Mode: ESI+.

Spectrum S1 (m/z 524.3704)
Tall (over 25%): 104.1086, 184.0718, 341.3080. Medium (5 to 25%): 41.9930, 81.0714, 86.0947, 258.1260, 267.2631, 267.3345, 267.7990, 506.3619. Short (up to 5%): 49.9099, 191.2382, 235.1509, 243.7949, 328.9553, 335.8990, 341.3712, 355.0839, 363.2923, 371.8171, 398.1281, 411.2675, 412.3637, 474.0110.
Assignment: Ion formula C26H55NO7P+; adduct and structure open. Likely class: Glycerophospholipids. Confidence 1.00. Elutes at 2.4 min.
Fragment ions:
  341.3080: C24H39N+•
  184.0718: C5H15NO4P+

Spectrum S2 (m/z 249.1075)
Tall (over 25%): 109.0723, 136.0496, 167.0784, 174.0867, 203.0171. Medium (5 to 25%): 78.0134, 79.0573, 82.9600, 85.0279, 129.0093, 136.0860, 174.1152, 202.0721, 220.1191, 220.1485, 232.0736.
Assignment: Ion formula C8H14N6NaO2+; adduct and structure open. This ion alone may not settle the call. Confidence 0.92. Elutes at 0.6 min.
Fragment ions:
  174.0867: C7H11N4Na+•
  167.0784: C6H12N2NaO2+ (loss of C2H2N4)
  136.0860: C7H10N3+
  136.0496: C6H6N3O+
  85.0279: C4H5O2+

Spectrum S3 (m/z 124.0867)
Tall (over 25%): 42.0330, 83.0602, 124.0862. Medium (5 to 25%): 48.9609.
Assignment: Ion formula C6H10N3+; adduct and structure open. Confidence 0.99. Elutes at 2.6 min.
Fragment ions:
  124.0862: C6H10N3+ (precursor)
  83.0602: C4H7N2+ (loss of C2H3N)
  42.0330: C2H4N+ (loss of C4H6N2)

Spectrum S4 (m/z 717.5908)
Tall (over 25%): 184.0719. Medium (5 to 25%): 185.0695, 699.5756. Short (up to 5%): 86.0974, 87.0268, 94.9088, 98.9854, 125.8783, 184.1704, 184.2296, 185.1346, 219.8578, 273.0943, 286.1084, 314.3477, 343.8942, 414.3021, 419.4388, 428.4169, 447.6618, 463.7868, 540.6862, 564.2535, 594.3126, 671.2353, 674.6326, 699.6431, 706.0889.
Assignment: sphingomyelin; SM 35:1;O2; C40H81N2O6P; [M+H]+. Elutes at 4.8 min.
Fragment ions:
  699.5756: C40H80N2O5P+ (loss of H2O)
  185.0695: C11H9N2O+
  184.0719: C5H15NO4P+

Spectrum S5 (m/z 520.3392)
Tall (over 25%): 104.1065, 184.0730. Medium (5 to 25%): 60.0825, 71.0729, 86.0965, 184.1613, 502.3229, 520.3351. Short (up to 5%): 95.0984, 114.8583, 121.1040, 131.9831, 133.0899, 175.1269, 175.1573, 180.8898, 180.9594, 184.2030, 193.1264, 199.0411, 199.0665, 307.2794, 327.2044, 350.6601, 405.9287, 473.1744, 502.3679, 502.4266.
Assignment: lysophosphatidylcholine; LPC 18:2; C26H50NO7P; [M+H]+. Elutes at 1.3 min.
Fragment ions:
  520.3351: C26H51NO7P+ (precursor)
  184.0730: C5H15NO4P+
  104.1065: C5H14NO+
  86.0965: C5H12N+

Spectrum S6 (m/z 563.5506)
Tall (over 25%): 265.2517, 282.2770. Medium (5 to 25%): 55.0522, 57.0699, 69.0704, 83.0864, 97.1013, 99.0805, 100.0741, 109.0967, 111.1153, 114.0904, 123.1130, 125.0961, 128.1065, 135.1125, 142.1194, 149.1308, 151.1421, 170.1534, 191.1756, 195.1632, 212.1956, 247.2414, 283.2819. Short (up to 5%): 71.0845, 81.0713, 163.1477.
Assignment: Ion formula C36H71N2O2+; adduct and structure open. Confidence 1.00. Elutes at 2.7 min.
Fragment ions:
  282.2770: C18H36NO+
  265.2517: C18H33O+
  247.2414: C18H31+
  191.1756: C9H23N2O2+
  170.1534: C10H20NO+
  163.1477: C12H19+
  135.1125: C5H15N2O2+
  128.1065: C7H14NO+
  125.0961: C8H13O+
  114.0904: C6H12NO+
  99.0805: C6H11O+
  97.1013: C7H13+
  71.0845: C5H11+
  69.0704: C5H9+
  57.0699: C4H9+

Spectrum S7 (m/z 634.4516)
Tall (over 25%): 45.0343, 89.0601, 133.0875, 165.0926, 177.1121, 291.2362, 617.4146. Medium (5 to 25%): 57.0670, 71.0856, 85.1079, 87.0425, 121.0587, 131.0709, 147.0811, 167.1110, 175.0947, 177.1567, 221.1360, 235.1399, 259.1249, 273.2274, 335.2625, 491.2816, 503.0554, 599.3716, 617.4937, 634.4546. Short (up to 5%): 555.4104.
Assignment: Ion formula C33H64NO10+; adduct and structure open. Likely class: Phenol ethers. Confidence 1.00. Elutes at 1.7 min.
Fragment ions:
  634.4546: C33H64NO10+ (precursor)
  491.2816: C24H43O10+
  177.1121: C8H17O4+
  89.0601: C4H9O2+
  71.0856: C5H11+
  45.0343: C2H5O+

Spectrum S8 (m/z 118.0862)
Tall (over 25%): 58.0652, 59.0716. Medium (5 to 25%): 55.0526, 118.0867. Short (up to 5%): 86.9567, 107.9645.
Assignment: Ion formula C5H12NO2+; adduct and structure open. Confidence 1.00. Elutes at 0.5 min.
Fragment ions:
  118.0867: C5H12NO2+ (precursor)
  58.0652: C3H8N+ (loss of C2H4O2)

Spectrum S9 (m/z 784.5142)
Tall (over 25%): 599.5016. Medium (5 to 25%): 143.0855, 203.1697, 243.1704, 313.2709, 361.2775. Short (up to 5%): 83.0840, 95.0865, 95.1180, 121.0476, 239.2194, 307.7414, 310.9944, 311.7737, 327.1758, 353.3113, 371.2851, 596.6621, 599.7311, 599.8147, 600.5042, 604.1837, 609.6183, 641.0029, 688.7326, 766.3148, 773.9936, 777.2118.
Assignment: Fragments are those of a phosphatidylserine. Mass fits PS 36:4, C42H74NO10P, as [M+H]+. Elutes at 4.5 min.
Fragment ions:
  599.5016: C39H67O4+
  313.2709: C19H37O3+
  143.0855: C11H11+

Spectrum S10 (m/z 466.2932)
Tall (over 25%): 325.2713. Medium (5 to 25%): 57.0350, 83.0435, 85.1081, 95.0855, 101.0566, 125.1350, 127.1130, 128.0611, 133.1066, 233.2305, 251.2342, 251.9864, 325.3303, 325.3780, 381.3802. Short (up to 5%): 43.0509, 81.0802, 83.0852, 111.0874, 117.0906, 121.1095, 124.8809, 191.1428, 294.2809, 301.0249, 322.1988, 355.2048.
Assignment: Fragments are those of a lysophosphatidylethanolamine. Mass fits LPE 17:1, C22H44NO7P, as [M+H]+. Double-bond position and branching are not determined. Elutes at 1.4 min.
Fragment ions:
  325.2713: C20H37O3+
  95.0855: C7H11+
  83.0852: C6H11+

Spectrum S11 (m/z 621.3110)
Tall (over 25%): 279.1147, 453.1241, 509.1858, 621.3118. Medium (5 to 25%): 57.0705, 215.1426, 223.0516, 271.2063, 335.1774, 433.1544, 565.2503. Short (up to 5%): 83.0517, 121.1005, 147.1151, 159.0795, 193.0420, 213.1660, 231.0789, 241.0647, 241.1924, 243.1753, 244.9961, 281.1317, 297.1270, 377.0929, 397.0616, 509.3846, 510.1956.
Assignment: C33H51O7P2+; most likely C33H50O7P2 as [M+H]+. No structure assigned. Confidence 0.96. Elutes at 3.6 min.
Fragment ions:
  621.3118: C33H51O7P2+ (precursor)
  509.1858: C25H35O7P2+
  433.1544: C19H31O7P2+
  223.0516: C11H12O3P+
  215.1426: C15H19O+
  57.0705: C4H9+
Possible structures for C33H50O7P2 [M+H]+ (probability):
  CC(C)(C)c1ccc(OP2OCC3(CO2)COP(=O)(Oc2ccc(C(C)(C)C)cc2C(C)(C)C)OC3)c(C(C)(C)C)c1 (30%)
  CC(C)(C)c1ccc(OP2(=O)OCC3(CO2)COP(=O)(c2ccc(C(C)(C)C)cc2C(C)(C)C)OC3)c(C(C)(C)C)c1 (in silico) (4%)
  something else (66%)

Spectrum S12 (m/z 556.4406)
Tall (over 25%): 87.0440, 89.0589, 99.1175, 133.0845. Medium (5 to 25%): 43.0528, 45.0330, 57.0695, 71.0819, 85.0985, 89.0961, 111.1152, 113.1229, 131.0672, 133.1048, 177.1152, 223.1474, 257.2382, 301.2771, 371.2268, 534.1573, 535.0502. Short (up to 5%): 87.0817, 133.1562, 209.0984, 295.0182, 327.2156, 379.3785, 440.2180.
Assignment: C28H62NO9+; most likely C28H58O9 as [M+NH4]+. No structure assigned. Confidence 0.99. Elutes at 2.0 min.
Fragment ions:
  371.2268: C16H35O9+
  223.1474: C17H19+
  133.0845: C6H13O3+
  89.0961: C5H13O+
  89.0589: C4H9O2+
  87.0440: C4H7O2+
  57.0695: C4H9+
  45.0330: C2H5O+
Possible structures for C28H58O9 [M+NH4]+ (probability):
  Octaethylene glycol monododecyl ether, CCCCCCCCCCCCOCCOCCOCCOCCOCCOCCOCCOCCO (49%)
  CCCCCCOCCOCCOCCOCCOCCOCCOCCOCCOCCCCCC (5%)
  CCCCCCCOCCOCCOCCOCCOCCOCCOCCOCCOCCCCC (4%)
  something else (42%)

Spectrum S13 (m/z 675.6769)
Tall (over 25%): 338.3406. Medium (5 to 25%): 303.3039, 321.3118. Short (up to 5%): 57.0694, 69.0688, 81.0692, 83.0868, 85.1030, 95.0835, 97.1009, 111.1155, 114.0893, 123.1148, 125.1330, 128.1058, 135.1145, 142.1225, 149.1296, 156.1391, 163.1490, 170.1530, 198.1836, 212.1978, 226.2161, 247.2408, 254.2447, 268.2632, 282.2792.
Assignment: Ion formula C44H87N2O2+; adduct and structure open. Confidence 0.98. Elutes at 3.7 min.
Fragment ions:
  338.3406: C22H44NO+
  303.3039: C22H39+
  97.1009: C7H13+

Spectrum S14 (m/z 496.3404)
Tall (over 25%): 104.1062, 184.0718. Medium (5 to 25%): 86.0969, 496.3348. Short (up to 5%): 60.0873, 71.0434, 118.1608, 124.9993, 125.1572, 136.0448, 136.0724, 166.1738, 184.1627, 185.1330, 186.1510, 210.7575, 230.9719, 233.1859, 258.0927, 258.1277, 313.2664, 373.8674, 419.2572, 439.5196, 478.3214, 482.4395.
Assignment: Level 3: LPC 16:0 | C24H50NO7P | [M+H]+. Elutes at 1.6 min.
Fragment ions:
  496.3348: C24H51NO7P+ (precursor)
  184.0718: C5H15NO4P+
  104.1062: C5H14NO+
  86.0969: C5H12N+

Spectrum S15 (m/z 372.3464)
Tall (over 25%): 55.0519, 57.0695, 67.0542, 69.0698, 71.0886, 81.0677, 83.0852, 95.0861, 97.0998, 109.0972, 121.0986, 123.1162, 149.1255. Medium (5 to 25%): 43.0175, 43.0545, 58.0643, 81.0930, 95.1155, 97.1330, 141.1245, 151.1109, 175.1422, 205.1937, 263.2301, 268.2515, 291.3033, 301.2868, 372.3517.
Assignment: Ion formula C22H46NO3+; adduct and structure open. Confidence 0.92. Elutes at 1.5 min.
Fragment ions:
  301.2868: C22H37+ (loss of H9NO3)
  291.3033: C21H39+ (loss of CH7NO3)
  151.1109: C10H15O+
  123.1162: C9H15+
  95.0861: C7H11+
  83.0852: C6H11+
  69.0698: C5H9+
  67.0542: C5H7+
  57.0695: C4H9+
  43.0545: C3H7+
  43.0175: C2H3O+

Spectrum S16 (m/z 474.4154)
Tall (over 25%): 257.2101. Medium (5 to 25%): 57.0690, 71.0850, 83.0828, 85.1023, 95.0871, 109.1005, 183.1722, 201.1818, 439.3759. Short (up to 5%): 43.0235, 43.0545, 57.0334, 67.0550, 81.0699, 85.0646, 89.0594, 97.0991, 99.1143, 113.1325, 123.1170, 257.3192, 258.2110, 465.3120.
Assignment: [M+NH4]+ of DG 12:0_12:0, C27H52O5 (rule-based lipid annotation). Elutes at 4.3 min.
Fragment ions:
  439.3759: C27H51O4+ (loss of H2O + NH3)
  257.2101: C15H29O3+
  109.1005: C8H13+
  81.0699: C6H9+
  71.0850: C5H11+
  57.0690: C4H9+

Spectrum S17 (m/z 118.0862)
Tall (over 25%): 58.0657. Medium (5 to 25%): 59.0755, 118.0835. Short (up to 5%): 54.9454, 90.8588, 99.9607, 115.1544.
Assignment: Ion formula C5H12NO2+; adduct and structure open. Confidence 0.99. Elutes at 0.1 min.
Fragment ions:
  58.0657: C3H8N+ (loss of C2H4O2)

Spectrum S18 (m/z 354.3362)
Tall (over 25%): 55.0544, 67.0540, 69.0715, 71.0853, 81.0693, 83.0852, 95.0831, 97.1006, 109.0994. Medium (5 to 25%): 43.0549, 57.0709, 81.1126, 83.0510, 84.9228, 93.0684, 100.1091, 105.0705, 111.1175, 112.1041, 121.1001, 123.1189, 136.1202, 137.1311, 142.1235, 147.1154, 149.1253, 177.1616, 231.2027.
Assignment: Ion formula C22H44NO2+; adduct and structure open. Confidence 1.00. Elutes at 2.7 min.
Fragment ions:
  147.1154: C11H15+
  137.1311: C10H17+
  121.1001: C9H13+
  97.1006: C7H13+
  83.0852: C6H11+
  81.0693: C6H9+
  71.0853: C5H11+
  67.0540: C5H7+
  55.0544: C4H7+
  43.0549: C3H7+

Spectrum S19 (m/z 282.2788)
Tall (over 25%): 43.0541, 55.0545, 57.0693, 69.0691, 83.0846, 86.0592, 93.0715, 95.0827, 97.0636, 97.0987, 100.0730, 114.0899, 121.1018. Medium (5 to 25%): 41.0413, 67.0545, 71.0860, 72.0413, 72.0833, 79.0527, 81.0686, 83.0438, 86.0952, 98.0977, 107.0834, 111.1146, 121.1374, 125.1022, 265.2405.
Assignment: Ion formula C18H36NO+; adduct and structure open. Confidence 1.00. Elutes at 2.7 min.
Fragment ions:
  114.0899: C6H12NO+
  97.0636: C6H9O+
  86.0952: C5H12N+
  86.0592: C4H8NO+
  83.0846: C6H11+
  81.0686: C6H9+
  71.0860: C5H11+
  69.0691: C5H9+
  67.0545: C5H7+
  57.0693: C4H9+
  55.0545: C4H7+
  43.0541: C3H7+

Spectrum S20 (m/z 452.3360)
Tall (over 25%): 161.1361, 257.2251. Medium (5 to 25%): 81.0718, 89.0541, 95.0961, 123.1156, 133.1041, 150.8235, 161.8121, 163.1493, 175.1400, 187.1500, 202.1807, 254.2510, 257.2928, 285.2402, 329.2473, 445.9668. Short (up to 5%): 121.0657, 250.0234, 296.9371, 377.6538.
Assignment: Ion formula C26H46NO5+; adduct and structure open. Likely class: Prenol lipids. Confidence 0.90. Elutes at 2.3 min.
Fragment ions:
  285.2402: C17H33O3+
  257.2251: C19H29+
  123.1156: C9H15+
Possible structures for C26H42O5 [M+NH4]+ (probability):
  CC12CCC3C(CCC4C(C)(C(=O)OCCCCCC(=O)O)CCCC34C)(CC1O)C2 (12%)
  C=CC1(C)C=C2CCC3C(C)(C(=O)OCCOCCOCCO)CCCC3(C)C2CC1 (11%)
  CC(C)=C1C=C2CCC3C(C)(C(=O)OCCOCCOCCO)CCCC3(C)C2CC1 (10%)
  CC(C)C1=CC2=C(CC1)C1(C)CCCC(C)(C(=O)OCCOCCOCCO)C1CC2 (7%)
  CC(C)C1=CC2=CCC3C(C)(C(=O)OCCOCCOCCO)CCCC3(C)C2CC1 (6%)
  something else (54%)

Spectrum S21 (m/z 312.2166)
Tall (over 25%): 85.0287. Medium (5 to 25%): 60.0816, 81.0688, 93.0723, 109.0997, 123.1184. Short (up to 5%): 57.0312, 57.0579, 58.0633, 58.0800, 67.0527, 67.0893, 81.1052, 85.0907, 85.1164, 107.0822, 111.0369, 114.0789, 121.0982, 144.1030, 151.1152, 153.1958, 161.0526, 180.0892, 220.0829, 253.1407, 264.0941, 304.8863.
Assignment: acylcarnitine; CAR 10:2; C17H29NO4; [M+H]+. Double-bond position and branching are not determined. Elutes at 0.6 min.
Fragment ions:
  85.0287: C4H5O2+
  81.0688: C6H9+

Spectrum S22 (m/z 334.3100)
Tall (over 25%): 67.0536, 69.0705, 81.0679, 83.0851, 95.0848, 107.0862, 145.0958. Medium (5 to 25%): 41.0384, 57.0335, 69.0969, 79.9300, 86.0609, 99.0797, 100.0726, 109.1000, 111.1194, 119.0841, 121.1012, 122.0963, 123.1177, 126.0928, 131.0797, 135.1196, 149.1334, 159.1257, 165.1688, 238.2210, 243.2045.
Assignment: Ion formula C22H40NO+; adduct and structure open. Confidence 0.99. Elutes at 3.1 min.
Fragment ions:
  122.0963: C8H12N+
  121.1012: C9H13+
  119.0841: C9H11+
  109.1000: C8H13+
  99.0797: C6H11O+
  95.0848: C7H11+
  83.0851: C6H11+
  69.0705: C5H9+
  67.0536: C5H7+
  57.0335: C3H5O+
  41.0384: C3H5+

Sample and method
Preparation in this study: Urine frozen at -80 C; analysed by Q-TOF LC-MS/MS in positive mode; pooled group samples injected at two volumes.
Run type: pooled QC
Method: Q-TOF LC-MS/MS positive mode
Title: Metabolomics Workbench ST000329 - GNPS - Minimal change disease and focal segmental sclerosis in urine
